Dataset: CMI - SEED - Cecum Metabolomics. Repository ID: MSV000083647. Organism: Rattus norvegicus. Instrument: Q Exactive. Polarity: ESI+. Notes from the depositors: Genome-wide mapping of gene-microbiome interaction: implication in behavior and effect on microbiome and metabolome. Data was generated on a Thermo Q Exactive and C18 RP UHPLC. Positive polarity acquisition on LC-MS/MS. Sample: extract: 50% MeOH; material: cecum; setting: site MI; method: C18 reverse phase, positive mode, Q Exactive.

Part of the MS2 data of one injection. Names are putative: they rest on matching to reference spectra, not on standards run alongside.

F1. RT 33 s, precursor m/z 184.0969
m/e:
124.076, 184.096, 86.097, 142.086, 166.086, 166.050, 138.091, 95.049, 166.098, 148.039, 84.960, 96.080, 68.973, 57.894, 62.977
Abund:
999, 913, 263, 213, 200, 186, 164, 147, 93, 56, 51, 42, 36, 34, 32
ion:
C7H10NO+ (loss of C2H4O2), C9H14NO3+ precursor, C5H12N+ (loss of C4H2O3), C7H12NO2+ (loss of C2H2O), C9H12NO2+ (loss of H2O), -, C8H12NO+ (loss of CH2O2), C6H7O+ (loss of C3H7NO2), -, -, -, C6H10N+ (loss of C3H4O3), -, -, -
Interpretation: The ion is C9H14NO3+. Confidence 1.00.

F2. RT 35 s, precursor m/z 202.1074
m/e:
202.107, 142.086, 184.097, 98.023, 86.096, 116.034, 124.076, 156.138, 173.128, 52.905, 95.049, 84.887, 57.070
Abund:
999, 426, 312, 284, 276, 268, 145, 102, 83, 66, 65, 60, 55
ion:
C9H16NO4+ precursor, C7H12NO2+ (loss of C2H4O2), C9H14NO3+ (loss of H2O), C4H4NO2+, C5H12N+, C4H6NO3+ (loss of C5H10O), C7H10NO+ (loss of C2H6O3), -, -, -, C6H7O+, -, C4H9+
Interpretation: The ion is C9H16NO4+. Class: Organooxygen compounds. Confidence 1.00.

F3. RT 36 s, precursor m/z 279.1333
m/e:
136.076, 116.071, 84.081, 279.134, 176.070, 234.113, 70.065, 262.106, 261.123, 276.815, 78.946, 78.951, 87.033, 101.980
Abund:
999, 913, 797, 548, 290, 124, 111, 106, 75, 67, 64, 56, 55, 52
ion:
C8H10NO+, C5H10NO2+, C5H10N+, C14H19N2O4+ precursor, C10H10NO2+, C13H16NO3+ (loss of CH3NO), C4H8N+, C14H16NO4+ (loss of NH3), -, -, -, -, -, -
Interpretation: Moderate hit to tyrosyl-proline, NC(Cc1ccc(O)cc1)C(=O)N1CCCC1C(=O)O; C14H18N2O4 as [M+H]+. The formula is firmer than the structure. (Carboxylic acids and derivatives)

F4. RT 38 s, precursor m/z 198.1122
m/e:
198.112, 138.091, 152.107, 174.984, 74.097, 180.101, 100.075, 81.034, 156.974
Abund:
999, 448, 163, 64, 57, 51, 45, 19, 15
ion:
C10H16NO3+ precursor, C8H12NO+ (loss of C2H4O2), C9H14NO+ (loss of CH2O2), -, C4H12N+, C10H14NO2+ (loss of H2O), C5H10NO+ (loss of C5H6O2), C5H5O+, -
Interpretation: The ion is C10H16NO3+. Confidence 1.00.

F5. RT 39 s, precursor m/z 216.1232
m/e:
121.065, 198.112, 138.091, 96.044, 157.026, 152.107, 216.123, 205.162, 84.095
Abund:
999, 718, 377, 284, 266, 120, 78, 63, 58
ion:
C8H9O+ (loss of C2H9NO3), C10H16NO3+ (loss of H2O), C8H12NO+ (loss of C2H6O3), C5H6NO+, -, C9H14NO+ (loss of CH2O2 + H2O), C10H18NO4+ precursor, -, -
Interpretation: Likely formula C10H17NO4 ([M+H]+, ion C10H18NO4+). Confidence 0.86.

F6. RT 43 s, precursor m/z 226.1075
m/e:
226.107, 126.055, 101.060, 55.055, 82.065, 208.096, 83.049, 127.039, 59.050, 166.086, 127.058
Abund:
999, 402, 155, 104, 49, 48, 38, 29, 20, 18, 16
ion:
C11H16NO4+ precursor, C6H8NO2+, C5H9O2+, C4H7+, C5H8N+, C11H14NO3+ (loss of H2O), C5H7O+, C6H7O3+ (loss of C5H9NO), C3H7O+, C9H12NO2+ (loss of C2H4O2), -
Interpretation: The ion is C11H16NO4+. Confidence 0.99.

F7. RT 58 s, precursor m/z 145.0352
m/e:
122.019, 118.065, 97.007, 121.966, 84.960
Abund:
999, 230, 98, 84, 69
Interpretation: Unknown.

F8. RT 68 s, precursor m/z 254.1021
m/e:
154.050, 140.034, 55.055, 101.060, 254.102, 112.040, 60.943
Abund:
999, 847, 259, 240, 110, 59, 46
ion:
C7H8NO3+, C6H6NO3+, C4H7+, C5H9O2+, C12H16NO5+ precursor, C5H6NO2+, -
Interpretation: The ion is C12H16NO5+. Class: Pyridines and derivatives. Confidence 0.99.

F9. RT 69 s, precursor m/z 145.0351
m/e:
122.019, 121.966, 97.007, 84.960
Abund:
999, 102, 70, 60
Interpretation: No confident match or formula.

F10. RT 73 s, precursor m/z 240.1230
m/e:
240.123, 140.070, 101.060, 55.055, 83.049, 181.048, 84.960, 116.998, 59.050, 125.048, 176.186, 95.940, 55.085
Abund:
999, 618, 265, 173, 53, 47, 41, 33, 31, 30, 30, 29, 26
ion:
C12H18NO4+ precursor, C7H10NO2+, C5H9O2+, C4H7+, C5H7O+, -, -, -, C3H7O+, -, -, -, -
Interpretation: The ion is C12H18NO4+. Confidence 0.99.
Candidates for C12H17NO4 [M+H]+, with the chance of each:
- 0.17 CCc1c(O)c(=O)ccn1CCCCC(=O)O (in silico)
- 0.83 none of these

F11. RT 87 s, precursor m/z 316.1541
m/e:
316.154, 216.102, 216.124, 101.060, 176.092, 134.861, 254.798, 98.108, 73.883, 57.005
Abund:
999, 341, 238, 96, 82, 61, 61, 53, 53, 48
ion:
C18H22NO4+ precursor, C13H14NO2+, C10H18NO4+, C5H9O2+, C7H14NO4+, -, -, -, -, -
Interpretation: The ion is C18H22NO4+. Confidence 0.98.

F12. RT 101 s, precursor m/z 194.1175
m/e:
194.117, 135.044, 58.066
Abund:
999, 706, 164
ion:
C11H16NO2+ precursor, C8H7O2+ (loss of C3H9N), C3H8N+
Interpretation: Likely formula C11H15NO2 ([M+H]+, ion C11H16NO2+). Confidence 0.91.
Candidates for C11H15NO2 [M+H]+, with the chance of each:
- 0.20 1,3-Benzodioxolylbutanamine, CCC(N)Cc1ccc2c(c1)OCO2
- 0.04 3-[[ethyl(methyl)amino]methyl]benzoic acid, CCN(C)Cc1cccc(C(=O)O)c1
- 0.76 none of these

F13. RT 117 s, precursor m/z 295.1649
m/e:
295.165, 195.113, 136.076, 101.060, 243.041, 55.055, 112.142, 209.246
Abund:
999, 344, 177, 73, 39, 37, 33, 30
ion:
C15H23N2O4+ precursor, C10H15N2O2+, C8H10NO+, C5H9O2+, -, C4H7+, -, -
Interpretation: The ion is C15H23N2O4+. Confidence 1.00.

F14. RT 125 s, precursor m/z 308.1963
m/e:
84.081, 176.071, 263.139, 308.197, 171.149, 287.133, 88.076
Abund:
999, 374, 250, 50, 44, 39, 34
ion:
C5H10N+, C10H10NO2+, C14H19N2O3+ (loss of C2H7N), C16H26N3O3+ precursor, C9H19N2O+, -, -
Interpretation: The ion is C16H26N3O3+. Confidence 0.98.

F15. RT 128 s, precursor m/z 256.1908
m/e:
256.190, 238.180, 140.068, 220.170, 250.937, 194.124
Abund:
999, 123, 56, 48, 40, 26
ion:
C14H26NO3+ precursor, C14H24NO2+ (loss of H2O), -, C14H22NO+ (loss of 2 H2O), -, -
Interpretation: The ion is C14H26NO3+. Confidence 0.96.
Candidates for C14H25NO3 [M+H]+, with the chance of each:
- 0.11 C=C(C)C1CCC(C)(O)C([N+]2([O-])CCOCC2)C1
- 0.05 CCCC1C(=O)NC(C(C)=O)(C(O)C(C)C)C1C
- 0.84 none of these

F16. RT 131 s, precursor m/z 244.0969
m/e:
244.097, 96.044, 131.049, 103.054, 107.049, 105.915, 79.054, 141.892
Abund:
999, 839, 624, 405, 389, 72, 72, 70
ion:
C14H14NO3+ precursor, C5H6NO+, C9H7O+, C8H7+, C7H7O+, -, C6H7+, -
Interpretation: The ion is C14H14NO3+. Class: Phenylpropanoic acids. Confidence 0.94.
Candidates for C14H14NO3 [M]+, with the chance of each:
- 0.30 2-(3-hydroxypyridin-1-ium-1-yl)-3-phenylpropanoate, O=C(O)C(Cc1ccccc1)[n+]1cccc(O)c1
- 0.70 none of these

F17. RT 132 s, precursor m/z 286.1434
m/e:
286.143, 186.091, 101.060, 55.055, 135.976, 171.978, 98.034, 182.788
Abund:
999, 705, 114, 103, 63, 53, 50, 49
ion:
C17H20NO3+ precursor, C12H12NO+, C5H9O2+, C4H7+, -, -, -, -
Interpretation: The ion is C17H20NO3+. Confidence 1.00.

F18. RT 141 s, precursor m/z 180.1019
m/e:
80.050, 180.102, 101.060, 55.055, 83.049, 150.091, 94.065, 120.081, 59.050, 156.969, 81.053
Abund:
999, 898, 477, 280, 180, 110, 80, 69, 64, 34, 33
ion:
C5H6N+, C10H14NO2+ precursor, C5H9O2+ (loss of C5H5N), C4H7+, C5H7O+ (loss of C5H7NO), C9H12NO+ (loss of CH2O), C6H8N+ (loss of C4H6O2), C8H10N+ (loss of C2H4O2), C3H7O+, -, -
Interpretation: The ion is C10H14NO2+. Confidence 1.00.
Candidates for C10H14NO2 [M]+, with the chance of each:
- 0.29 carboxybutylpyridinium, O=C(O)CCCC[n+]1ccccc1
- 0.71 none of these

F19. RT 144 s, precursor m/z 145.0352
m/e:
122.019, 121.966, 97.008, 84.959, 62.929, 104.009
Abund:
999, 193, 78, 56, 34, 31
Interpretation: Unassigned.

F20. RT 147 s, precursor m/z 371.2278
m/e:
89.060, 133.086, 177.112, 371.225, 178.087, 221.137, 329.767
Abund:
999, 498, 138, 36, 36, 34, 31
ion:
C4H9O2+, C6H13O3+, C8H17O4+, C16H35O9+ precursor, -, -, -
Interpretation: C16H34O9, seen as [M+H]+; assigned to Octaethylene glycol, OCCOCCOCCOCCOCCOCCOCCOCCO. Class: Organooxygen compounds. Confidence 0.91.
Candidates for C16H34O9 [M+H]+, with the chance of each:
- 0.91 Octaethylene glycol, OCCOCCOCCOCCOCCOCCOCCOCCO
- 0.09 none of these

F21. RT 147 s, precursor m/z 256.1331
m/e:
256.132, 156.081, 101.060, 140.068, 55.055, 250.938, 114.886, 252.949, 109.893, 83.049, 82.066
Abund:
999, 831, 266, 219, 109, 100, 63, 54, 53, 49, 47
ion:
C16H18NO2+ precursor, C11H10N+, C5H9O2+, -, C4H7+, -, -, -, -, C5H7O+, C5H8N+
Interpretation: Likely formula C16H18NO2 ([M]+, ion C16H18NO2+). Class: Pyridines and derivatives. Confidence 0.93.
Candidates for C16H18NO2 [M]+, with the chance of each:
- 0.18 O=C(O)CCCC[n+]1ccc(-c2ccccc2)cc1 (in silico)
- 0.03 O=C(O)CCCC[n+]1cccc(-c2ccccc2)c1 (in silico)
- 0.79 none of these

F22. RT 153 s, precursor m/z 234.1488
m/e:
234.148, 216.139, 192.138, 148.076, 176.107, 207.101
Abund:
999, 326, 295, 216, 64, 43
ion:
C14H20NO2+ precursor, C14H18NO+ (loss of H2O), C12H18NO+ (loss of C2H2O), C9H10NO+ (loss of C5H10O), C11H14NO+ (loss of C3H6O), -
Interpretation: The ion is C14H20NO2+. Confidence 0.99.

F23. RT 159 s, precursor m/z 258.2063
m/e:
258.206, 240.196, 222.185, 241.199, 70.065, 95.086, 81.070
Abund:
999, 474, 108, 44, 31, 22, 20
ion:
C14H28NO3+ precursor, C14H26NO2+ (loss of H2O), C14H24NO+ (loss of 2 H2O), -, C4H8N+, C7H11+, C6H9+
Interpretation: Likely formula C14H27NO3 ([M+H]+, ion C14H28NO3+). Confidence 0.95.
Candidates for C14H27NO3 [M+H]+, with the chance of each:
- 0.21 CC1NC(CCCCCCCC(=O)O)CCC1O
- 0.79 none of these

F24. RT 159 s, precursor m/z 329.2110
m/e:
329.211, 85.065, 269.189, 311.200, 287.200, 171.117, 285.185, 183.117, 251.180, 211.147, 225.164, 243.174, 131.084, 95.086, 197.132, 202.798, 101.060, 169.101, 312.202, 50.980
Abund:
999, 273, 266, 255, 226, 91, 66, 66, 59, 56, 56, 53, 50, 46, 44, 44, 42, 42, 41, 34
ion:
C21H29O3+ precursor, C5H9O+, C19H25O+ (loss of C2H4O2), C21H27O2+ (loss of H2O), C19H27O2+ (loss of C2H2O), C13H15+, C19H25O2+ (loss of C2H4O), C14H15+, C19H23+ (loss of C2H6O3), C16H19+, C17H21+, C17H23O+ (loss of C4H6O2), -, C7H11+, C15H17+, -, C5H9O2+, C13H13+, -, -
Interpretation: The ion is C21H29O3+. Confidence 1.00.

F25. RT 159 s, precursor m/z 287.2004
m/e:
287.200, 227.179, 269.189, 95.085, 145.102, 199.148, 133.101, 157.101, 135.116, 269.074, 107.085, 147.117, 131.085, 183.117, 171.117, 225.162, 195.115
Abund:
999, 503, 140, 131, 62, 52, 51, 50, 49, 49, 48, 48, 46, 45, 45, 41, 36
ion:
C19H27O2+ precursor, C17H23+ (loss of C2H4O2), C19H25O+ (loss of H2O), C7H11+, C11H13+, C15H19+ (loss of C4H8O2), C10H13+, C12H13+, C10H15+, -, C8H11+, C11H15+, C10H11+, C14H15+, C13H15+, -, -
Interpretation: The ion is C19H27O2+. Confidence 0.99.
